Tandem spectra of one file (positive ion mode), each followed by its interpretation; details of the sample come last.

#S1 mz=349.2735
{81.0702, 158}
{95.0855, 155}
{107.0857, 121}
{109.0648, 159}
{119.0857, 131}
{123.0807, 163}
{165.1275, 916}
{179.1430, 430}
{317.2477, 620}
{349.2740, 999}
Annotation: Ion formula C22H37O3+; adduct and structure open. Confidence 0.99. Retention 7.7 min.
Peak formulas, by exact mass: 349.2740 precursor; 317.2477 C21H33O2+ loss of CH4O; 179.1430 C12H19O+; 165.1275 C11H17O+; 123.0807 C8H11O+; 119.0857 C9H11+; 109.0648 C7H9O+; 107.0857 C8H11+; 95.0855 C7H11+; 81.0702 C6H9+

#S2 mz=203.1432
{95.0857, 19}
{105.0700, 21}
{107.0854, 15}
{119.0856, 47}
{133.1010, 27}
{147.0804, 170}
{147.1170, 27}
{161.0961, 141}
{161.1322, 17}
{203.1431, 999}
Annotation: Ion formula C14H19O+; adduct and structure open. Confidence 1.00. Retention 7.3 min.
Peak formulas, by exact mass: 203.1431 precursor; 161.1322 C12H17+ loss of C2H2O; 161.0961 C11H13O+ loss of C3H6; 147.0804 C10H11O+ loss of C4H8; 119.0856 C9H11+ loss of C5H8O; 107.0854 C8H11+ loss of C6H8O; 105.0700 C8H9+ loss of C6H10O; 95.0857 C7H11+

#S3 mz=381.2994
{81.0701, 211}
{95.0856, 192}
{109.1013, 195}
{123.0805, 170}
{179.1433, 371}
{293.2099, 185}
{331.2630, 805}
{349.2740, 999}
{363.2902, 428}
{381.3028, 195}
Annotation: Ion formula C23H41O4+; adduct and structure open. Confidence 0.99. Retention 7.4 min.
Peak formulas, by exact mass: 381.3028 precursor; 363.2902 C23H39O3+ loss of H2O; 349.2740 C22H37O3+ loss of CH4O; 331.2630 C22H35O2+ loss of CH6O2; 179.1433 C12H19O+; 123.0805 C8H11O+; 109.1013 C8H13+; 95.0856 C7H11+; 81.0701 C6H9+

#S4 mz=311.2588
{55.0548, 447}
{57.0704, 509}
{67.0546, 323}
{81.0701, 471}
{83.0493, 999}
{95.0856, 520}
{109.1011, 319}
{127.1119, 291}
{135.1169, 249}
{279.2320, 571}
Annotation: Ion formula C19H35O3+; adduct and structure open. Class: Fatty Acyls. Confidence 1.00. Retention 7.5 min.
Peak formulas, by exact mass: 279.2320 C18H31O2+ loss of CH4O; 127.1119 C8H15O+; 109.1011 C8H13+; 95.0856 C7H11+; 83.0493 C5H7O+; 81.0701 C6H9+; 67.0546 C5H7+; 57.0704 C4H9+; 55.0548 C4H7+

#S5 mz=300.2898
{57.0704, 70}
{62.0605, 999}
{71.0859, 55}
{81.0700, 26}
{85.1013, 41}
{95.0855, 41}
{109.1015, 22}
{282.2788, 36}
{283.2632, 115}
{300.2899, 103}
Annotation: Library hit: Palmitoylethanolamide; C18H37NO2; [M+H]+; CCCCCCCCCCCCCCCC(=O)NCCO. Lipid shorthand: NAE 16:0. Chain, branch and double-bond positions are not determined. Retention 7.3 min.
Peak formulas, by exact mass: 300.2899 precursor; 283.2632 C18H35O2+ loss of NH3; 282.2788 C18H36NO+ loss of H2O; 109.1015 C8H13+; 95.0855 C7H11+; 85.1013 C6H13+; 81.0700 C6H9+; 71.0859 C5H11+; 62.0605 C2H8NO+; 57.0704 C4H9+

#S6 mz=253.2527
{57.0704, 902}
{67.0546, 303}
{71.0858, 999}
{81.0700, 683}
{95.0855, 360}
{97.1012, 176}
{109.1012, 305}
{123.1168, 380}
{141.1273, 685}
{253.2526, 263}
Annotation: Ion formula C17H33O+; adduct and structure open. Confidence 1.00. Retention 7.2 min.
Peak formulas, by exact mass: 253.2526 precursor; 141.1273 C9H17O+; 123.1168 C9H15+; 109.1012 C8H13+; 97.1012 C7H13+; 95.0855 C7H11+; 81.0700 C6H9+; 71.0858 C5H11+; 67.0546 C5H7+; 57.0704 C4H9+

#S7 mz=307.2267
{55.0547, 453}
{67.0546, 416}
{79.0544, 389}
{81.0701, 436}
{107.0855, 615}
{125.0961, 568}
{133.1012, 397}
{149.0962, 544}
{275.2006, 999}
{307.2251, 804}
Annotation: Ion formula C19H31O3+; adduct and structure open. Confidence 1.00. Retention 7.4 min.
Peak formulas, by exact mass: 307.2251 precursor; 275.2006 C18H27O2+ loss of CH4O; 149.0962 C10H13O+; 125.0961 C8H13O+; 107.0855 C8H11+; 81.0701 C6H9+; 79.0544 C6H7+; 67.0546 C5H7+; 55.0547 C4H7+

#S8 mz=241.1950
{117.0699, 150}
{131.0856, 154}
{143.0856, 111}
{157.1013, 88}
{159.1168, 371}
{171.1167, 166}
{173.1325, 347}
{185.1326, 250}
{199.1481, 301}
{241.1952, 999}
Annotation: Ion formula C18H25+; adduct and structure open. Confidence 0.99. Retention 7.4 min.
Peak formulas, by exact mass: 241.1952 precursor; 199.1481 C15H19+ loss of C3H6; 185.1326 C14H17+ loss of C4H8; 173.1325 C13H17+ loss of C5H8; 171.1167 C13H15+ loss of C5H10; 159.1168 C12H15+ loss of C6H10; 157.1013 C12H13+ loss of C6H12; 143.0856 C11H11+ loss of C7H14; 117.0699 C9H9+

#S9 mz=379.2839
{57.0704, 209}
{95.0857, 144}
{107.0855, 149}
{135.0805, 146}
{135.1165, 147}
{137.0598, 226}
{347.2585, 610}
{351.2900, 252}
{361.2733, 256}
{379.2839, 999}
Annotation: Ion formula C23H39O4+; adduct and structure open. Confidence 0.99. Retention 7.5 min.
Peak formulas, by exact mass: 379.2839 precursor; 361.2733 C23H37O3+ loss of H2O; 351.2900 C22H39O3+ loss of CO; 347.2585 C22H35O3+ loss of CH4O; 137.0598 C8H9O2+; 135.0805 C9H11O+; 107.0855 C8H11+; 95.0857 C7H11+; 57.0704 C4H9+

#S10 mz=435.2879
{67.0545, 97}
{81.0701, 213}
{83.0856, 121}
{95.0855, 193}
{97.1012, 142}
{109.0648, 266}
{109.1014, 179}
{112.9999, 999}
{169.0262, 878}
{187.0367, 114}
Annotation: C22H44O6P+; most likely C22H43O6P as [M+H]+. No structure assigned. Confidence 0.96. Retention 7.6 min.
Peak formulas, by exact mass: 187.0367 C4H12O6P+; 169.0262 C4H10O5P+; 112.9999 CH6O4P+; 109.1014 C8H13+; 109.0648 C7H9O+; 97.1012 C7H13+; 95.0855 C7H11+; 83.0856 C6H11+; 81.0701 C6H9+; 67.0545 C5H7+
Structure candidates for C22H43O6P [M+H]+, most likely first: 0.15 CCCCCCCCC=CCCCCCCC=COCC(O)COP(=O)(O)OC (in silico); 0.85 not listed

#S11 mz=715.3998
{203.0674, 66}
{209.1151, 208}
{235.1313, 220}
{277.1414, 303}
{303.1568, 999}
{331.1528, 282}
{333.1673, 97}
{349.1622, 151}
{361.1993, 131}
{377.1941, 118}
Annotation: No confident match or formula. Retention 7.5 min.

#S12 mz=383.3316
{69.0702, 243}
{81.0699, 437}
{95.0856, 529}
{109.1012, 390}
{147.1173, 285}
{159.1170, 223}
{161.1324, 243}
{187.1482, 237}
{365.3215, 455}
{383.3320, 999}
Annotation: Ion formula C27H43O+; adduct and structure open. Confidence 1.00. Retention 7.6 min.
Peak formulas, by exact mass: 383.3320 precursor; 365.3215 C27H41+ loss of H2O; 187.1482 C14H19+; 161.1324 C12H17+; 159.1170 C12H15+; 109.1012 C8H13+; 95.0856 C7H11+; 81.0699 C6H9+; 69.0702 C5H9+

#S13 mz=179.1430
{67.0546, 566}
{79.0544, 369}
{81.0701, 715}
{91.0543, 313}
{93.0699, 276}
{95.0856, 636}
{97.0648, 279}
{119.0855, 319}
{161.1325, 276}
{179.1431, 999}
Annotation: Ion formula C12H19O+; adduct and structure open. Confidence 1.00. Retention 7.5 min.
Peak formulas, by exact mass: 179.1431 precursor; 161.1325 C12H17+ loss of H2O; 119.0855 C9H11+ loss of C3H8O; 97.0648 C6H9O+ loss of C6H10; 95.0856 C7H11+ loss of C5H8O; 93.0699 C7H9+ loss of C5H10O; 91.0543 C7H7+ loss of C5H12O; 81.0701 C6H9+ loss of C6H10O; 79.0544 C6H7+; 67.0546 C5H7+

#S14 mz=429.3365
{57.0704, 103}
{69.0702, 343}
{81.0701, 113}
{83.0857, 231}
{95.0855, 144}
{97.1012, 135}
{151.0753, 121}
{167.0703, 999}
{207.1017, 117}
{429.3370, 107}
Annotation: Ion formula C28H45O3+; adduct and structure open. Confidence 0.99. Retention 7.4 min.
Peak formulas, by exact mass: 429.3370 precursor; 207.1017 C12H15O3+; 167.0703 C9H11O3+; 151.0753 C9H11O2+; 97.1012 C7H13+; 95.0855 C7H11+; 83.0857 C6H11+; 81.0701 C6H9+; 69.0702 C5H9+; 57.0704 C4H9+

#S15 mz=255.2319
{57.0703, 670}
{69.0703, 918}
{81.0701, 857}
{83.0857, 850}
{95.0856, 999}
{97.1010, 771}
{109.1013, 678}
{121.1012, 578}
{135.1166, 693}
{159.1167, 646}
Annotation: Ion formula C16H31O2+; adduct and structure open. Confidence 1.00. Retention 7.3 min.
Peak formulas, by exact mass: 109.1013 C8H13+; 97.1010 C7H13+; 95.0856 C7H11+; 83.0857 C6H11+; 81.0701 C6H9+; 69.0703 C5H9+; 57.0703 C4H9+

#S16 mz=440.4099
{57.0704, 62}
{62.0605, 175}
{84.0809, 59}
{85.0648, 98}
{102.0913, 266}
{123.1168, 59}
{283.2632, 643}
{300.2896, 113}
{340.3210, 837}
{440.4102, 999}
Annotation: C27H54NO3+; most likely C27H53NO3 as [M+H]+. No structure assigned. Class: Fatty Acyls. Confidence 0.98. Retention 7.3 min.
Peak formulas, by exact mass: 440.4102 precursor; 340.3210 C21H42NO2+; 300.2896 C18H38NO2+; 283.2632 C18H35O2+; 123.1168 C9H15+; 102.0913 C5H12NO+; 85.0648 C5H9O+; 84.0809 C5H10N+; 62.0605 C2H8NO+; 57.0704 C4H9+
Structure candidates for C27H53NO3 [M+H]+, most likely first: 0.20 CCCCCCCCCCCCCCCC(=O)OCCN1C(C)(C)CC(O)CC1(C)C (in silico); 0.80 not listed

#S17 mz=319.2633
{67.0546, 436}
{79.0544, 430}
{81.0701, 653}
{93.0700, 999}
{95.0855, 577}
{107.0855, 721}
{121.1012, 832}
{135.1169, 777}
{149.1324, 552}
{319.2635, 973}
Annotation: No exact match. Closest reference: FA 18:3;O ([M+H-H2O]+ 277.2162), shifted by +42.0470 (+C3H6). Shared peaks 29, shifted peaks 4. Ion formula C21H35O2+. Likely change: C3H6 more (longer chain). Retention 7.6 min.
Peak formulas, by exact mass: 319.2635 precursor; 149.1324 C11H17+; 107.0855 C8H11+; 95.0855 C7H11+; 93.0700 C7H9+; 81.0701 C6H9+; 79.0544 C6H7+; 67.0546 C5H7+

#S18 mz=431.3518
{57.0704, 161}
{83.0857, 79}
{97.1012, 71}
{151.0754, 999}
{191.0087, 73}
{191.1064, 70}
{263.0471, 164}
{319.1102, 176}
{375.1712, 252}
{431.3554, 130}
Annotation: Ion formula C28H47O3+; adduct and structure open. Confidence 0.92. Retention 7.3 min.
Peak formulas, by exact mass: 431.3554 precursor; 191.1064 C12H15O2+; 151.0754 C9H11O2+; 97.1012 C7H13+; 83.0857 C6H11+; 57.0704 C4H9+

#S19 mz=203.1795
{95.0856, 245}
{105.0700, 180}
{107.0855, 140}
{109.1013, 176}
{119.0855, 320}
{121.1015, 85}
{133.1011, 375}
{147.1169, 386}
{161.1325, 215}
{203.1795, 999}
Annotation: Ion formula C15H23+; adduct and structure open. Confidence 1.00. Retention 7.8 min.
Peak formulas, by exact mass: 203.1795 precursor; 161.1325 C12H17+ loss of C3H6; 119.0855 C9H11+ loss of C6H12; 109.1013 C8H13+ loss of C7H10; 107.0855 C8H11+ loss of C7H12; 105.0700 C8H9+ loss of C7H14; 95.0856 C7H11+

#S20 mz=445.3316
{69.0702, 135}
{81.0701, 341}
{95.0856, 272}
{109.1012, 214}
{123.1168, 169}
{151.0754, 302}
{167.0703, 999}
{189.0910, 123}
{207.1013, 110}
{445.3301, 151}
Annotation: Ion formula C28H45O4+; adduct and structure open. Confidence 0.92. Retention 7.2 min.
Peak formulas, by exact mass: 445.3301 precursor; 207.1013 C12H15O3+; 189.0910 C12H13O2+; 167.0703 C9H11O3+; 151.0754 C9H11O2+; 123.1168 C9H15+; 109.1012 C8H13+; 95.0856 C7H11+; 81.0701 C6H9+; 69.0702 C5H9+

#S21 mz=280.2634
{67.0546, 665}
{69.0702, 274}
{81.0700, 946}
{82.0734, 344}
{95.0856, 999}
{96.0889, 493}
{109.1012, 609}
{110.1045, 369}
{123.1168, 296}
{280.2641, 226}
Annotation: Ion formula C18H34NO+; adduct and structure open. Confidence 0.95. Retention 7.8 min.
Peak formulas, by exact mass: 280.2641 precursor; 123.1168 C9H15+; 109.1012 C8H13+; 95.0856 C7H11+; 81.0700 C6H9+; 69.0702 C5H9+; 67.0546 C5H7+

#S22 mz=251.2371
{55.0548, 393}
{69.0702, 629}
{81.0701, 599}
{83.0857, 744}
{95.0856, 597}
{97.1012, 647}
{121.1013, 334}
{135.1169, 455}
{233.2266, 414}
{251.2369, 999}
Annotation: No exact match. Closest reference: FA 18:1 ([M+H-H2O]+ 265.2526), shifted by -14.0157 (-CH2). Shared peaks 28, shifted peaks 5. Ion formula C17H31O+. Retention 7.5 min.
Peak formulas, by exact mass: 251.2369 precursor; 233.2266 C17H29+ loss of H2O; 97.1012 C7H13+; 95.0856 C7H11+; 83.0857 C6H11+; 81.0701 C6H9+; 69.0702 C5H9+; 55.0548 C4H7+

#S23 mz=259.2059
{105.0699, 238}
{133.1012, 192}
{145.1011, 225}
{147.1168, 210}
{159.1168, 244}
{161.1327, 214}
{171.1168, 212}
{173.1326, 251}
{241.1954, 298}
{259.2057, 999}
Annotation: Ion formula C18H27O+; adduct and structure open. Class: Fatty Acyls. Confidence 1.00. Retention 7.6 min.
Peak formulas, by exact mass: 259.2057 precursor; 241.1954 C18H25+ loss of H2O; 173.1326 C13H17+ loss of C5H10O; 171.1168 C13H15+ loss of C5H12O; 161.1327 C12H17+ loss of C6H10O; 159.1168 C12H15+; 105.0699 C8H9+

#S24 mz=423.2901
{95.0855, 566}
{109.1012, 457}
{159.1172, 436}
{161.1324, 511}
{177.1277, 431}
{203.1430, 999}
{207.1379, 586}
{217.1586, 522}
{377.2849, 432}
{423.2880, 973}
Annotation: Ion formula C28H39O3+; adduct and structure open. Confidence 0.98. Retention 7.3 min.
Peak formulas, by exact mass: 423.2880 precursor; 377.2849 C27H37O+ loss of CH2O2; 217.1586 C15H21O+; 207.1379 C13H19O2+; 203.1430 C14H19O+; 177.1277 C12H17O+; 161.1324 C12H17+; 159.1172 C12H15+; 109.1012 C8H13+; 95.0855 C7H11+

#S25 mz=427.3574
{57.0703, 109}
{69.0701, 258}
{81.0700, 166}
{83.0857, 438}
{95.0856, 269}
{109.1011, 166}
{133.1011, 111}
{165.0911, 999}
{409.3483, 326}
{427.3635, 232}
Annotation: Ion formula C29H47O2+; adduct and structure open. Confidence 0.96. Retention 7.7 min.
Peak formulas, by exact mass: 165.0911 C10H13O2+; 109.1011 C8H13+; 95.0856 C7H11+; 83.0857 C6H11+; 81.0700 C6H9+; 69.0701 C5H9+; 57.0703 C4H9+

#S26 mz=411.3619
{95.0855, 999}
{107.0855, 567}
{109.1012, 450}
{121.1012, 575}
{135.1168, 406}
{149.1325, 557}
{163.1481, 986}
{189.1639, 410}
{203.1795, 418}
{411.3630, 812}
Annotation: Level 3: related to the [M+H-H2O]+ ion of Katonic acid methyl ester, COC(=O)C1(C)CCC2(C)CCC3(C)C(=CCC4C5(C)CCC(O)C(C)(C)C5CCC43C)C2C1, with -C2H2O (-42.0106 Da). (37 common, 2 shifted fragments) Ion formula C29H47O+. The scaffold is a hypothesis. Retention 7.7 min.
Peak formulas, by exact mass: 411.3630 precursor; 203.1795 C15H23+; 189.1639 C14H21+; 163.1481 C12H19+; 149.1325 C11H17+; 109.1012 C8H13+; 107.0855 C8H11+; 95.0855 C7H11+

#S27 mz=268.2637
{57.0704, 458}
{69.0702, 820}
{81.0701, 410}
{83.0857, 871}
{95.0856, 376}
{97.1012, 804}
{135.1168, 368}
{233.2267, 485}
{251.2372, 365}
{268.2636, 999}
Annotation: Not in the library, but it fragments like FA 18:1 amide offset by -14.0157 = -CH2. 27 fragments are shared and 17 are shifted. So [M+H]+ of C17H33NO. Suggests one CH2 fewer (demethylated form or lower homolog). Retention 7.5 min.
Peak formulas, by exact mass: 268.2636 precursor; 251.2372 C17H31O+ loss of NH3; 233.2267 C17H29+ loss of H2O + NH3; 97.1012 C7H13+; 95.0856 C7H11+; 83.0857 C6H11+; 81.0701 C6H9+; 69.0702 C5H9+; 57.0704 C4H9+

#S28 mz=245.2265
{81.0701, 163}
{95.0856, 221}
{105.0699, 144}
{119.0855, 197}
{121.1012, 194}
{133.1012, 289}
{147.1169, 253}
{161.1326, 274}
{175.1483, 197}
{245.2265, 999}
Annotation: Ion formula C18H29+; adduct and structure open. Confidence 1.00. Retention 7.3 min.
Peak formulas, by exact mass: 245.2265 precursor; 175.1483 C13H19+ loss of C5H10; 161.1326 C12H17+ loss of C6H12; 119.0855 C9H11+; 105.0699 C8H9+; 95.0856 C7H11+; 81.0701 C6H9+

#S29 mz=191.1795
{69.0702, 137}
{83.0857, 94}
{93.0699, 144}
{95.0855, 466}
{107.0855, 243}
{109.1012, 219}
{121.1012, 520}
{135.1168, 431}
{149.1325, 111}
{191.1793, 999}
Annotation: Ion formula C14H23+; adduct and structure open. Confidence 1.00. Retention 7.5 min.
Peak formulas, by exact mass: 191.1793 precursor; 149.1325 C11H17+ loss of C3H6; 109.1012 C8H13+ loss of C6H10; 107.0855 C8H11+ loss of C6H12; 95.0855 C7H11+ loss of C7H12; 93.0699 C7H9+ loss of C7H14; 83.0857 C6H11+; 69.0702 C5H9+

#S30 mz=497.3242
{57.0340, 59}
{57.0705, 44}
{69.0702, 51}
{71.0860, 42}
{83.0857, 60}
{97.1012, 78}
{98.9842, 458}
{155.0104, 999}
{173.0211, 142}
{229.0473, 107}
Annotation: [M+H]+ of LPG O-18:1, C24H49O8P. Confidence 0.95. Retention 7.4 min.
Peak formulas, by exact mass: 229.0473 C6H14O7P+; 173.0211 C3H10O6P+; 155.0104 C3H8O5P+; 98.9842 H4O4P+; 97.1012 C7H13+; 83.0857 C6H11+; 71.0860 C5H11+; 69.0702 C5H9+; 57.0705 C4H9+; 57.0340 C3H5O+

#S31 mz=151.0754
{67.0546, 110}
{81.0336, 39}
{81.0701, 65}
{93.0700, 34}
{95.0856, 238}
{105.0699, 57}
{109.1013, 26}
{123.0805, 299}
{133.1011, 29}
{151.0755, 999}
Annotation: C9H11O2+; most likely C9H10O2 as [M+H]+. No structure assigned. Confidence 0.71. Retention 7.6 min.
Peak formulas, by exact mass: 151.0755 precursor; 123.0805 C8H11O+ loss of CO; 105.0699 C8H9+ loss of CH2O2; 95.0856 C7H11+ loss of C2O2; 93.0700 C7H9+ loss of C2H2O2; 81.0701 C6H9+ loss of C3H2O2; 81.0336 C5H5O+ loss of C4H6O; 67.0546 C5H7+ loss of C4H4O2
Structure candidates for C9H10O2 [M+H]+, most likely first: 0.12 2-Ethyl-4-(2-furanyl)-2-propenal, CCC(C=O)=Cc1ccco1; 0.06 2-methyl-3-(3-methylfuran-2-yl)prop-2-enal, CC(C=O)=Cc1occc1C; 0.82 not listed

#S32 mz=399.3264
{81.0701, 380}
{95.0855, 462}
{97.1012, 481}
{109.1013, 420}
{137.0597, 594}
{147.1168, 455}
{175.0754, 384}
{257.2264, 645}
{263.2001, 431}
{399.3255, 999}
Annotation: Ion formula C27H43O2+; adduct and structure open. Class: Steroids and steroid derivatives. Confidence 1.00. Retention 7.2 min.
Peak formulas, by exact mass: 399.3255 precursor; 263.2001 C17H27O2+; 257.2264 C19H29+; 175.0754 C11H11O2+; 137.0597 C8H9O2+; 109.1013 C8H13+; 97.1012 C7H13+; 95.0855 C7H11+; 81.0701 C6H9+

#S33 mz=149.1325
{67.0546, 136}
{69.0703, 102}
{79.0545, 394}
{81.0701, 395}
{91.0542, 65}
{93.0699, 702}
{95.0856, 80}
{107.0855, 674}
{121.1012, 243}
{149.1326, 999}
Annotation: Ion formula C11H17+; adduct and structure open. Confidence 1.00. Retention 7.4 min.
Peak formulas, by exact mass: 149.1326 precursor; 107.0855 C8H11+ loss of C3H6; 95.0856 C7H11+ loss of C4H6; 93.0699 C7H9+ loss of C4H8; 91.0542 C7H7+ loss of C4H10; 81.0701 C6H9+ loss of C5H8; 79.0545 C6H7+ loss of C5H10; 69.0703 C5H9+ loss of C6H8; 67.0546 C5H7+ loss of C6H10

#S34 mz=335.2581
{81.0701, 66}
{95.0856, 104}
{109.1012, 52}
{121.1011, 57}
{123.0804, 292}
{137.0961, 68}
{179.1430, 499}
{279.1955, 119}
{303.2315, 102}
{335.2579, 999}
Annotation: Ion formula C21H35O3+; adduct and structure open. Confidence 1.00. Retention 7.4 min.
Peak formulas, by exact mass: 335.2579 precursor; 303.2315 C20H31O2+ loss of CH4O; 279.1955 C17H27O3+ loss of C4H8; 179.1430 C12H19O+; 137.0961 C9H13O+; 123.0804 C8H11O+; 109.1012 C8H13+; 95.0856 C7H11+; 81.0701 C6H9+

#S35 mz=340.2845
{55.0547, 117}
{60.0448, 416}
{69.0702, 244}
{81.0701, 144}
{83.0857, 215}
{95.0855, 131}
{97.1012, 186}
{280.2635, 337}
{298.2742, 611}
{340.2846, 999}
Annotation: C20H38NO3+; most likely C20H37NO3 as [M+H]+. No structure assigned. Confidence 0.78. Retention 7.2 min.
Peak formulas, by exact mass: 340.2846 precursor; 298.2742 C18H36NO2+ loss of C2H2O; 280.2635 C18H34NO+ loss of C2H4O2; 97.1012 C7H13+; 95.0855 C7H11+; 83.0857 C6H11+; 81.0701 C6H9+; 69.0702 C5H9+; 60.0448 C2H6NO+; 55.0547 C4H7+

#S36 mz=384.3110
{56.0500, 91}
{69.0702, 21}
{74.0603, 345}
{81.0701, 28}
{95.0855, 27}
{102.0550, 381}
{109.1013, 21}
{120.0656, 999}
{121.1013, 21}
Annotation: Ion formula C22H42NO4+; adduct and structure open. Confidence 1.00. Retention 7.5 min.
Peak formulas, by exact mass: 120.0656 C4H10NO3+; 102.0550 C4H8NO2+; 74.0603 C3H8NO+; 56.0500 C3H6N+

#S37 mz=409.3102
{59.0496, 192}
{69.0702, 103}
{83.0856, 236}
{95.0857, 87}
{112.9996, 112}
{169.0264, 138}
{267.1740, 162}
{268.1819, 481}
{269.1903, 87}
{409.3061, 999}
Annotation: Unknown. Retention 7.7 min.

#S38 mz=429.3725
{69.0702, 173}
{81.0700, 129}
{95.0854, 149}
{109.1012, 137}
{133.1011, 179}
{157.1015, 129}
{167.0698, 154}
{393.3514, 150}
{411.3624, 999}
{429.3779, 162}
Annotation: C29H49O2+; most likely C29H48O2 as [M+H]+. No structure assigned. Confidence 0.74. Retention 7.5 min.
Peak formulas, by exact mass: 429.3779 precursor; 411.3624 C29H47O+ loss of H2O; 393.3514 C29H45+ loss of 2 H2O; 157.1015 C12H13+; 109.1012 C8H13+; 95.0854 C7H11+; 81.0700 C6H9+; 69.0702 C5H9+
Structure candidates for C29H48O2 [M+H]+, most likely first: 0.08 6alpha-hydroxystigmast-4-en-3-one, CCC(CCC(C)C1CCC2C3CC(O)C4=CC(=O)CCC4(C)C3CCC12C)C(C)C; 0.08 CCC(CCC(C)C1CCC2C3C(=O)C=C4CC(O)CCC4(C)C3CCC12C)C(C)C; 0.84 not listed

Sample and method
Source given for the study: environmental samples
Mass spectrometer: Q Exactive
Sample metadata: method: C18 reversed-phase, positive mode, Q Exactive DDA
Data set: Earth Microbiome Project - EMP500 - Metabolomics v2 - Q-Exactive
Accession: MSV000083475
